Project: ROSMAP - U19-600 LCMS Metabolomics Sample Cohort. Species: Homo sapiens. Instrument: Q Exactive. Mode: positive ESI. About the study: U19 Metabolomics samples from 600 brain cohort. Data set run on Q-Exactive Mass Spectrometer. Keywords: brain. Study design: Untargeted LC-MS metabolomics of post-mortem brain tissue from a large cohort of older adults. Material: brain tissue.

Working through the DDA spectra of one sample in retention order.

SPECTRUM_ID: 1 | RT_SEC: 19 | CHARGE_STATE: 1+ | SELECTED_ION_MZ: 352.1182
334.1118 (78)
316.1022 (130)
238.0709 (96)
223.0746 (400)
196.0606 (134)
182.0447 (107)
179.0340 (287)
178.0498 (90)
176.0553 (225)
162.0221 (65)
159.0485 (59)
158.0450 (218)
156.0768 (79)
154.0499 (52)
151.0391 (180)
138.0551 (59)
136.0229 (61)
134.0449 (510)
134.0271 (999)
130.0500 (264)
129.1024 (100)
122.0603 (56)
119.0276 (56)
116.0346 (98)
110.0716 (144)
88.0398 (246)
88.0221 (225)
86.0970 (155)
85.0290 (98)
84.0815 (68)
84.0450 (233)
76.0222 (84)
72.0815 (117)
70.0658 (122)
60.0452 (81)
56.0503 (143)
Ion C12H22N3O7S+, likely [M+H]+ of C12H21N3O7S; structure open. Class: Carboxylic acids and derivatives. Estimated probability 0.92.
Peaks: 56.0503 C3H6N+; 60.0452 C2H6NO+; 70.0658 C4H8N+; 72.0815 C4H10N+; 76.0222 C2H6NS+; 84.0450 C4H6NO+; 84.0815 C5H10N+; 85.0290 C4H5O2+; 86.0970 C5H12N+; 88.0221 C3H6NS+; 88.0398 C3H6NO2+; 110.0716 C5H8N3+; 116.0346 C4H6NO3+; 119.0276 C3H7N2OS+; 122.0603 C7H8NO+; 129.1024 C6H13N2O+; 130.0500 C5H8NO3+; 134.0271 C4H8NO2S+; 134.0449 C4H8NO4+; 138.0551 C7H8NO2+; 151.0391 C8H7O3+; 154.0499 C7H8NO3+; 156.0768 C6H10N3O2+; 158.0450 C6H8NO4+; 162.0221 C5H8NO3S+; 176.0553 C6H10NO5+; 178.0498 C9H8NO3+; 179.0340 C9H7O4+; 182.0447 C8H8NO4+; 196.0606 C9H10NO4+; 223.0746 C7H15N2O4S+; 238.0709 C11H12NO5+
Chance of each structure for C12H21N3O7S [M+H]+: NC(CCC(=O)NC(CCSCC(N)C(=O)O)C(=O)O)C(=O)O (in silico), p=12%; something else, p=88%

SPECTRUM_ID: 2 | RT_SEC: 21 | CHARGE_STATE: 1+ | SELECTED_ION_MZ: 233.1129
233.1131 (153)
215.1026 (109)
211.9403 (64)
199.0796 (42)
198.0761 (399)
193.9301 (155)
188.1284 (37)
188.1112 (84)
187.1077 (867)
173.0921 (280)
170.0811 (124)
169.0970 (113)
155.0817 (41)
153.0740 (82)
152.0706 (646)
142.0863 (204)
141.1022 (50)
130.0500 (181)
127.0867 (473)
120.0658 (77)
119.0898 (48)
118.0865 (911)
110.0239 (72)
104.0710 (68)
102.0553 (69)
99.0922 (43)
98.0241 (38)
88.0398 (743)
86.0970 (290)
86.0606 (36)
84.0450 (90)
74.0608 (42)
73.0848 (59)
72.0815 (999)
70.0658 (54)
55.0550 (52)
Ion C9H17N2O5+, likely [M+H]+ of C9H16N2O5; structure open. Class: Carboxylic acids and derivatives. Estimated probability 0.98.
Peaks: 55.0550 C4H7+; 70.0658 C4H8N+; 72.0815 C4H10N+; 74.0608 C3H8NO+; 84.0450 C4H6NO+; 86.0970 C5H12N+; 88.0398 C3H6NO2+; 99.0922 C5H11N2+; 102.0553 C4H8NO2+; 104.0710 C4H10NO2+; 110.0239 C5H4NO2+; 118.0865 C5H12NO2+; 120.0658 C4H10NO3+; 127.0867 C6H11N2O+; 130.0500 C5H8NO3+; 141.1022 C7H13N2O+; 142.0863 C7H12NO2+; 152.0706 C8H10NO2+; 155.0817 C7H11N2O2+; 169.0970 C8H13N2O2+; 170.0811 C8H12NO3+; 173.0921 C7H13N2O3+; 187.1077 C8H15N2O3+; 198.0761 C9H12NO4+; 215.1026 C9H15N2O4+; 233.1131 precursor

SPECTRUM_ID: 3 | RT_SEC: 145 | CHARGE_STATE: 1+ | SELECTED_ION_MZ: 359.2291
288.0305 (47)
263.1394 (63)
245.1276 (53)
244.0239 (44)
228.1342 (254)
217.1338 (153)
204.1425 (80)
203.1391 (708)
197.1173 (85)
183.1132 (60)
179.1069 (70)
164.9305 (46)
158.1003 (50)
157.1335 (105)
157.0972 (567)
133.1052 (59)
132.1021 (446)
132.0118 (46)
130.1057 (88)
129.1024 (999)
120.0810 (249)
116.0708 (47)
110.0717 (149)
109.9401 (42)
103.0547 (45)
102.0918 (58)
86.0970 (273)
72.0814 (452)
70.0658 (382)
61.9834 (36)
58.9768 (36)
Ion C16H31N4O5+, likely [M+H]+ of C16H30N4O5; structure open. Estimated probability 0.95.
Peaks: 70.0658 C4H8N+; 72.0814 C4H10N+; 86.0970 C5H12N+; 102.0918 C5H12NO+; 103.0547 C8H7+; 110.0717 C5H8N3+; 116.0708 C5H10NO2+; 120.0810 C8H10N+; 129.1024 C6H13N2O+; 132.1021 C6H14NO2+; 157.0972 C7H13N2O2+; 157.1335 C8H17N2O+; 179.1069 C11H15O2+; 183.1132 C9H15N2O2+; 197.1173 C11H17O3+; 203.1391 C9H19N2O3+; 217.1338 C13H17N2O+; 228.1342 C10H18N3O3+; 263.1394 C14H19N2O3+
Chance of each structure for C16H30N4O5 [M+H]+: CCC(C)C(NC(=O)C(C)NC(=O)C(NC(=O)CN)C(C)C)C(=O)O (in silico), p=13%; something else, p=87%

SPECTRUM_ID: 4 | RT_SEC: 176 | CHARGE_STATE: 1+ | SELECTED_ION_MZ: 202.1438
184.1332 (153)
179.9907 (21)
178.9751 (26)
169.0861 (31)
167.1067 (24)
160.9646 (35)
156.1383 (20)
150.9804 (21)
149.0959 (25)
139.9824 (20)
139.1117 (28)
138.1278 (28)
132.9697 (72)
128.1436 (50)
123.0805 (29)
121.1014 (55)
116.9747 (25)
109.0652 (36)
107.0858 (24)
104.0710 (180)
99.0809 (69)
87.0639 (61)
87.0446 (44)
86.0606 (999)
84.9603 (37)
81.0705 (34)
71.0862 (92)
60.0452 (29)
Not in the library, but it fragments like GABA-C5:0 (CCCCC(=O)NCCCC(=O)O) offset by +14.0157 = +CH2. Formula C10H19NO3, [M+H]+. The formula is firmer than the structure.
Peaks: 71.0862 C5H11+; 86.0606 C4H8NO+; 87.0446 C4H7O2+; 99.0809 C6H11O+; 104.0710 C4H10NO2+; 139.1117 C9H15O+; 167.1067 C10H15O2+; 184.1332 C10H18NO2+

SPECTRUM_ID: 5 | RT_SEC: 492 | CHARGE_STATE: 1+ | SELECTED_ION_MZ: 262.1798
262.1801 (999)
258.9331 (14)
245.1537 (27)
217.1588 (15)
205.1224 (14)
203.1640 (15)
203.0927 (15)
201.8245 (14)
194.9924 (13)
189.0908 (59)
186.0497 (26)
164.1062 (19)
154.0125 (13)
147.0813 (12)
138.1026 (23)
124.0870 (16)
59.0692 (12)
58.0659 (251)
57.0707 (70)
The ion is C16H24NO2+. Estimated probability 1.00.
Peaks: 57.0707 C4H9+; 58.0659 C3H8N+; 147.0813 C10H11O+; 189.0908 C12H13O2+; 205.1224 C13H17O2+; 217.1588 C15H21O+; 245.1537 C16H21O2+; 262.1801 precursor
